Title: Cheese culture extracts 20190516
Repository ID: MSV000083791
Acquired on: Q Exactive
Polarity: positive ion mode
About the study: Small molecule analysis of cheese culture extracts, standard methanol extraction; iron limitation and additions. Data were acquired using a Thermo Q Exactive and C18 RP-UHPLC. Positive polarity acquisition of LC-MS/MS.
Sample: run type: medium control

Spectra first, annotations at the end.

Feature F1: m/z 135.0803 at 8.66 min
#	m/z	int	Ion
1	53.0389	3	C4H5+ (C5H6O lost)
2	55.0183	3	C3H3O+ (C6H8 lost)
3	55.0859	3
4	59.9381	2
5	64.9279	3
6	79.0544	13	C6H7+ (C3H4O lost)
7	91.0545	5	C7H7+ (C2H4O lost)
8	93.0700	11	C7H9+ (C2H2O lost)
9	95.0493	13	C6H7O+ (C3H4 lost)
10	107.0492	81	C7H7O+ (C2H4 lost)
11	107.0858	19	C8H11+ (CO lost)
12	108.0524	4
13	115.8651	3
14	117.0696	3	C9H9+ (H2O lost)
15	119.0859	4
16	125.0596	6
17	135.0806	100	C9H11O+ precursor
Feature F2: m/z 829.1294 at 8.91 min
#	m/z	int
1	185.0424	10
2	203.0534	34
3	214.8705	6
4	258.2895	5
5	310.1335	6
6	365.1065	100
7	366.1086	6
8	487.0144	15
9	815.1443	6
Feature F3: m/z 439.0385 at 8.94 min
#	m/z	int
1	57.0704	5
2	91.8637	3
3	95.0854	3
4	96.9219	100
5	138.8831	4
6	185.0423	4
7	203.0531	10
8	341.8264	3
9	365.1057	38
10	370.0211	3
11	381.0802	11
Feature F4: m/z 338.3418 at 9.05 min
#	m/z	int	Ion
1	55.0548	10	C4H7+
2	57.0704	33	C4H9+
3	67.0547	16	C5H7+
4	69.0702	43	C5H9+
5	71.0857	26	C5H11+
6	81.0702	24	C6H9+
7	83.0857	44	C6H11+
8	85.1014	13	C6H13+
9	93.0701	12	C7H9+
10	95.0857	27	C7H11+
11	97.0650	11	C6H9O+
12	97.1012	36	C7H13+
13	100.0757	15	C5H10NO+
14	107.0855	12	C8H11+
15	109.1011	23	C8H13+
16	111.0807	11	C7H11O+
17	111.1168	25	C8H15+
18	114.0916	17	C6H12NO+
19	121.1013	22	C9H13+
20	123.1166	15	C9H15+
21	125.0963	10	C8H13O+
22	128.1071	13	C7H14NO+
23	135.1167	23	C10H15+
24	149.1329	21	C11H17+
25	163.1485	15	C12H19+
26	303.3057	30	C22H39+ (H2O + NH3 lost)
27	321.3163	34	C22H41O+ (NH3 lost)
28	338.3419	100	C22H44NO+ precursor
Feature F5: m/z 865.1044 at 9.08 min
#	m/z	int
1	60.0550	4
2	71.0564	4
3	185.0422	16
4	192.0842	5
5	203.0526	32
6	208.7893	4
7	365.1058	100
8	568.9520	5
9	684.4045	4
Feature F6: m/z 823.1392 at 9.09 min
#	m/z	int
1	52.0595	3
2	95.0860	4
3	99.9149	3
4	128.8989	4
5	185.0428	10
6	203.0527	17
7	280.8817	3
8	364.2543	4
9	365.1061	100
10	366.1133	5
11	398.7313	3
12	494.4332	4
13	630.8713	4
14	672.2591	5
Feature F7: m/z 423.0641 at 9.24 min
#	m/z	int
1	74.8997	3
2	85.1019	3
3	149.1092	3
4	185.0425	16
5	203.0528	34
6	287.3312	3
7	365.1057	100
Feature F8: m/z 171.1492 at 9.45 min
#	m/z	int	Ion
1	72.0447	46	C3H6NO+ (C6H13N lost)
2	83.0858	11	C6H11+ (C3H8N2O lost)
3	87.9026	5
4	89.0711	78	C3H9N2O+ (C6H10 lost)
5	107.0856	5	C8H11+ (CH8N2O lost)
6	111.0808	9	C7H11O+ (C2H8N2 lost)
7	171.1493	100	C9H19N2O+ precursor
Feature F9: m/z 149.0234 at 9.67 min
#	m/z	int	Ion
1	64.9276	2
2	65.0390	4	C5H5+ (C3O3 lost)
3	67.0296	1
4	93.0337	3	C6H5O+ (C2O2 lost)
5	93.0699	2
6	105.0336	3	C7H5O+ (CO2 lost)
7	107.0856	2
8	108.0557	1
9	111.0442	2
10	121.0285	19	C7H5O2+ (CO lost)
11	121.1009	2
12	122.0714	4
13	123.9648	3
14	124.9679	4
15	149.0236	100	C8H5O3+ precursor
Feature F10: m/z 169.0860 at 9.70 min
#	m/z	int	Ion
1	50.8969	3
2	71.0967	4
3	81.0702	45	C6H9+ (C3H4O3 lost)
4	82.0738	5
5	95.0494	6	C6H7O+ (C3H6O2 lost)
6	95.0857	6	C7H11+ (C2H2O3 lost)
7	109.0649	100	C7H9O+ (C2H4O2 lost)
8	110.0694	6
9	111.0441	25	C6H7O2+ (C3H6O lost)
10	123.0806	45	C8H11O+ (CH2O2 lost)
11	124.0864	5
12	125.0717	5
13	127.0755	14	C7H11O2+ (C2H2O lost)
14	169.0864	16	C9H13O3+ precursor
Feature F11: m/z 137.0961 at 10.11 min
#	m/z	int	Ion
1	55.9350	7
2	56.0499	9
3	67.0547	16	C5H7+ (C4H6O lost)
4	68.0499	12
5	81.0702	18	C6H9+ (C3H4O lost)
6	93.0702	6	C7H9+ (C2H4O lost)
7	95.0490	6	C6H7O+ (C3H6 lost)
8	95.0608	14
9	95.0856	33	C7H11+ (C2H2O lost)
10	96.0449	7
11	96.0560	11
12	97.0287	11
13	97.0645	9	C6H9O+ (C3H4 lost)
14	97.0763	7
15	109.0652	9	C7H9O+ (C2H4 lost)
16	109.0764	7
17	109.1013	23	C8H13+ (CO lost)
18	110.0715	16
19	110.0783	6
20	122.0728	9	C8H10O+•
21	137.0965	100	C9H13O+ precursor
Feature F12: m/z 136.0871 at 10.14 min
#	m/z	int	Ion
1	59.0380	7
2	60.0281	7
3	67.0546	13	C5H7+ (C2H3N3 lost)
4	68.0499	16	C4H6N+ (C3H4N2 lost)
5	81.0698	8	C6H9+ (CHN3 lost)
6	91.0543	11
7	93.0696	9
8	95.0490	11
9	95.0605	17	C5H7N2+ (C2H3N lost)
10	95.0857	29
11	96.0561	12	C4H6N3+ (C3H4 lost)
12	96.0682	19
13	107.0855	18
14	108.0890	9
15	109.0649	14
16	109.0762	30	C6H9N2+ (HCN lost)
17	109.1010	9
18	110.0716	15	C5H8N3+ (C2H2 lost)
19	136.0869	100	C7H10N3+ precursor
Feature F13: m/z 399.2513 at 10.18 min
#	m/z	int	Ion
1	55.0549	21	C4H7+
2	57.0704	66	C4H9+
3	71.0857	5	C5H11+
4	83.0858	41	C6H11+
5	98.9166	5
6	98.9843	10	H4O4P+
7	101.0962	53	C6H13O+
8	143.0107	16	C2H8O5P+
9	199.0732	100	C6H16O5P+
10	220.0142	5
11	299.1634	28
Feature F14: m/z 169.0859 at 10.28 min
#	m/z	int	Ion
1	50.9107	3
2	53.9694	3
3	67.0059	3
4	69.0338	4
5	81.0701	33	C6H9+ (C3H4O3 lost)
6	95.0494	4
7	95.0855	5	C7H11+ (C2H2O3 lost)
8	99.0804	5	C6H11O+ (C3H2O2 lost)
9	109.0649	100	C7H9O+ (C2H4O2 lost)
10	110.0684	4
11	111.0441	22	C6H7O2+ (C3H6O lost)
12	123.0806	50	C8H11O+ (CH2O2 lost)
13	127.0757	11	C7H11O2+ (C2H2O lost)
14	141.0912	6	C8H13O2+ (CO lost)
15	151.0755	4
16	169.0862	17	C9H13O3+ precursor
Feature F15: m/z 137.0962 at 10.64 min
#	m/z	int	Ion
1	55.9351	7
2	67.0547	14	C5H7+ (C4H6O lost)
3	78.8827	5
4	81.0704	18	C6H9+ (C3H4O lost)
5	93.0702	7	C7H9+ (C2H4O lost)
6	95.0495	8	C6H7O+ (C3H6 lost)
7	95.0605	8
8	95.0858	35	C7H11+ (C2H2O lost)
9	97.0288	9
10	97.0648	8	C6H9O+ (C3H4 lost)
11	109.0653	7	C7H9O+ (C2H4 lost)
12	109.0768	9
13	109.1019	24	C8H13+ (CO lost)
14	110.0718	12
15	119.0868	7
16	122.0731	9	C8H10O+•
17	128.9152	6
18	128.9514	8
19	137.0964	100	C9H13O+ precursor
Feature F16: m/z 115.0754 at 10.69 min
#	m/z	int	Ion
1	55.0547	24	C4H7+ (C2H4O2 lost)
2	57.0340	34	C3H5O+ (C3H6O lost)
3	57.0364	6
4	69.0702	30	C5H9+ (CH2O2 lost)
5	71.0495	9	C4H7O+ (C2H4O lost)
6	75.0444	14	C3H7O2+ (C3H4 lost)
7	79.0492	6
8	79.0544	8	C6H7+ (2 H2O lost)
9	86.0602	24
10	97.0648	100	C6H9O+ (H2O lost)
11	115.0753	39	C6H11O2+ precursor
Feature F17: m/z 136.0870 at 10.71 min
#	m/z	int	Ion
1	63.0068	6
2	67.0547	15	C5H7+ (C2H3N3 lost)
3	68.0497	12	C4H6N+ (C3H4N2 lost)
4	79.0545	15	C6H7+ (CH3N3 lost)
5	81.0700	13	C6H9+ (CHN3 lost)
6	91.0544	9
7	93.0699	13
8	95.0498	7
9	95.0604	18	C5H7N2+ (C2H3N lost)
10	95.0855	21
11	96.0558	6	C4H6N3+ (C3H4 lost)
12	96.0683	14
13	107.0855	15
14	109.0645	20	C5H7N3+•
15	109.0762	24	C6H9N2+ (HCN lost)
16	109.1012	23
17	110.0710	10	C5H8N3+ (C2H2 lost)
18	119.0600	7	C7H7N2+ (NH3 lost)
19	119.0862	7
20	129.9791	7
21	136.0869	100	C7H10N3+ precursor
Feature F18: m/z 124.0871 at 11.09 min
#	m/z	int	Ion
1	54.0346	1	C3H4N+ (C3H6N2 lost)
2	56.0476	1
3	56.0501	2	C3H6N+ (C3H4N2 lost)
4	67.0547	2	C5H7+ (CH3N3 lost)
5	79.0547	2
6	81.0449	2	C4H5N2+ (C2H5N lost)
7	81.0703	4
8	82.0528	2
9	82.0654	1	C5H8N+ (CH2N2 lost)
10	83.0606	11	C4H7N2+ (C2H3N lost)
11	83.0653	2
12	95.0857	5
13	97.0649	2
14	97.0762	3	C5H9N2+ (HCN lost)
15	107.0604	5	C6H7N2+ (NH3 lost)
16	116.9721	2
17	124.0871	100	C6H10N3+ precursor
Feature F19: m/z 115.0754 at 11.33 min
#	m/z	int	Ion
1	55.0548	20	C4H7+ (C2H4O2 lost)
2	57.0342	25	C3H5O+ (C3H6O lost)
3	59.0496	15	C3H7O+ (C3H4O lost)
4	69.0704	25	C5H9+ (CH2O2 lost)
5	71.0494	10	C4H7O+ (C2H4O lost)
6	75.0445	18	C3H7O2+ (C3H4 lost)
7	79.0544	7	C6H7+ (2 H2O lost)
8	86.0603	18
9	97.0649	100	C6H9O+ (H2O lost)
10	100.9662	7
11	115.0753	22	C6H11O2+ precursor
Feature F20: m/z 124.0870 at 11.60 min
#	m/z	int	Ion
1	56.0499	2	C3H6N+ (C3H4N2 lost)
2	57.9353	1
3	67.0547	2	C5H7+ (CH3N3 lost)
4	68.0501	1	C4H6N+ (C2H4N2 lost)
5	69.0339	1
6	70.0658	1	C4H8N+ (C2H2N2 lost)
7	74.9375	1
8	79.0547	1
9	80.0497	1	C5H6N+ (CH4N2 lost)
10	81.0449	1	C4H5N2+ (C2H5N lost)
11	81.0702	3
12	82.0529	3
13	82.0734	1
14	83.0605	11	C4H7N2+ (C2H3N lost)
15	84.0446	1
16	85.9654	1
17	95.0859	2
18	97.0650	2
19	97.0761	3	C5H9N2+ (HCN lost)
20	107.0493	1
21	107.0603	7	C6H7N2+ (NH3 lost)
22	107.0851	1
23	115.9644	1
24	116.9717	5
25	124.0871	100	C6H10N3+ precursor
Feature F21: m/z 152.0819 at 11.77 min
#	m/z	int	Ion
1	67.0546	3
2	68.0500	3
3	69.0450	3
4	79.0548	3
5	83.0605	16	C4H7N2+ (C3H3NO lost)
6	89.0601	9
7	93.0703	4
8	97.0096	5
9	107.0605	3
10	107.0857	3
11	109.0762	7	C6H9N2+ (HNCO lost)
12	110.0714	100	C5H8N3+ (C2H2O lost)
13	111.0552	18	C5H7N2O+ (C2H3N lost)
14	111.0674	7
15	111.0807	12
16	111.0918	5
17	112.0515	7	C4H6N3O+ (C3H4 lost)
18	112.0638	7
19	124.0775	7
20	124.0874	25	C6H10N3+ (CO lost)
21	125.0712	6	C6H9N2O+ (HCN lost)
22	125.0832	3
23	128.0464	5
24	133.9732	3
25	134.0710	6	C7H8N3+ (H2O lost)
26	135.0558	14	C7H7N2O+ (NH3 lost)
27	137.1413	3
28	152.0826	72	C7H10N3O+ precursor
Feature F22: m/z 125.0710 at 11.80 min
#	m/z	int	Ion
1	83.0606	2	C4H7N2+ (C2H2O lost)
2	84.0446	31	C4H6NO+ (C2H3N lost)
3	84.9460	1
4	84.9599	4
5	85.0477	1
6	97.0760	1
7	102.9561	1
8	102.9705	1
9	107.0605	2	C6H7N2+ (H2O lost)
10	116.9721	1
11	125.0711	100	C6H9N2O+ precursor
Feature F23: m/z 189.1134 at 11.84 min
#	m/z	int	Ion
1	56.9654	2
2	73.0287	2
3	80.9482	2
4	97.0764	1	C5H9N2+ (C5H4N2 lost)
5	97.9916	3
6	106.9048	5
7	107.0605	6	C6H7N2+ (C4H6N2 lost)
8	108.0558	4	C5H6N3+ (C5H7N lost)
9	116.0021	2
10	118.0870	1
11	123.9652	2
12	128.9829	2
13	131.0607	2	C8H7N2+ (C2H6N2 lost)
14	132.0557	1	C7H6N3+ (C3H7N lost)
15	147.0918	3	C9H11N2+ (CH2N2 lost)
16	147.9311	2
17	148.0869	24	C8H10N3+ (C2H3N lost)
18	148.1121	2
19	149.0240	6
20	149.0710	5
21	149.0827	4	C7H9N4+ (C3H4 lost)
22	149.0946	2
23	162.1034	3	C9H12N3+ (HCN lost)
24	171.0923	2
25	172.0870	29	C10H10N3+ (NH3 lost)
26	172.1125	2
27	173.0816	6	C9H9N4+ (CH4 lost)
28	189.1141	100	C10H13N4+ precursor

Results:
F1 (135.0803): Composition C9H11O+; not identified further. Class: Phenol ethers. (p = 1.00)
F2 (829.1294): Unknown.
F3 (439.0385): Unassigned.
F4 (338.3418): Lipid FA 22:1 amide (C22H43NO, [M+H]+), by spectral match. Double-bond position and branching are not determined.
F5 (865.1044): Unknown.
F6 (823.1392): Unknown.
F7 (423.0641): No confident match or formula.
F8 (171.1492): C9H19N2O+; most likely C9H18N2O as [M+H]+. No structure assigned. (p = 0.89).
Chance of each structure for C9H18N2O [M+H]+: 0.14 3-Cyclohexyl-1,1-dimethylurea, CN(C)C(=O)NC1CCCCC1; 0.86 not listed
F9 (149.0234): Composition C8H5O3+; not identified further.
F10 (169.0860): C9H13O3+; most likely C9H12O3 as [M+H]+. No structure assigned. (p = 0.81).
Chance of each structure for C9H12O3 [M+H]+: 0.09 3-methyl-2-(3-oxobutyl)-2H-furan-5-one, CC(=O)CCC1OC(=O)C=C1C; 0.05 3,5-dimethyl-5-(2-oxopropyl)furan-2-one, CC(=O)CC1(C)C=C(C)C(=O)O1; 0.04 CC(=O)CCC1=C(C)COC1=O (in silico); 0.82 not listed
F11 (137.0961): Composition C9H13O+; not identified further.
Chance of each structure for C9H12O [M+H]+: 0.10 4,4-dimethylcyclohexa-1,5-diene-1-carbaldehyde, CC1(C)C=CC(C=O)=CC1; 0.04 5,5-dimethylcyclohexa-1,3-diene-1-carbaldehyde, CC1(C)C=CC=C(C=O)C1; 0.86 not listed
F12 (136.0871): Composition C7H10N3+; not identified further.
F13 (399.2513): Tri(butoxyethyl)phosphate, CCCCOCCOP(=O)(OCCOCCCC)OCCOCCCC or a close isomer (C18H39O7P, [M+H]+). Class: Organic phosphoric acids and derivatives. (p = 0.96).
Chance of each structure for C18H39O7P [M+H]+: 0.48 Tri(butoxyethyl)phosphate, CCCCOCCOP(=O)(OCCOCCCC)OCCOCCCC; 0.52 not listed
F14 (169.0859): C9H13O3+; most likely C9H12O3 as [M+H]+. No structure assigned.
Chance of each structure for C9H12O3 [M+H]+: 0.40 3-methyl-2-(3-oxobutyl)-2H-furan-5-one, CC(=O)CCC1OC(=O)C=C1C; 0.10 3,5-dimethyl-5-(2-oxopropyl)furan-2-one, CC(=O)CC1(C)C=C(C)C(=O)O1; 0.05 CC(=O)CCC1=C(C)COC1=O (in silico); 0.45 not listed
F15 (137.0962): Composition C9H13O+; not identified further.
F16 (115.0754): C6H11O2+; most likely C6H10O2 as [M+H]+. No structure assigned. (p = 0.96).
Chance of each structure for C6H10O2 [M+H]+: 0.19 Hexane-2,5-dione, CC(=O)CCC(C)=O; 0.08 4-hydroxyhex-4-en-2-one, CC=C(O)CC(C)=O; 0.04 1-prop-1-en-2-yloxypropan-2-one, C=C(C)OCC(C)=O; 0.69 not listed
F17 (136.0870): Composition C7H10N3+; not identified further. (p = 0.93)
F18 (124.0871): Composition C6H10N3+; not identified further. Class: Diazines.
F19 (115.0754): C6H11O2+; most likely C6H10O2 as [M+H]+. No structure assigned. (p = 0.97).
Chance of each structure for C6H10O2 [M+H]+: 0.19 Hexane-2,5-dione, CC(=O)CCC(C)=O; 0.08 4-hydroxyhex-4-en-2-one, CC=C(O)CC(C)=O; 0.04 1-prop-1-en-2-yloxypropan-2-one, C=C(C)OCC(C)=O; 0.69 not listed
F20 (124.0870): Composition C6H10N3+; not identified further. (p = 0.97)
F21 (152.0819): Composition C7H10N3O+; not identified further.
F22 (125.0710): Composition C6H9N2O+; not identified further.
F23 (189.1134): Composition C10H13N4+; not identified further. (p = 1.00)
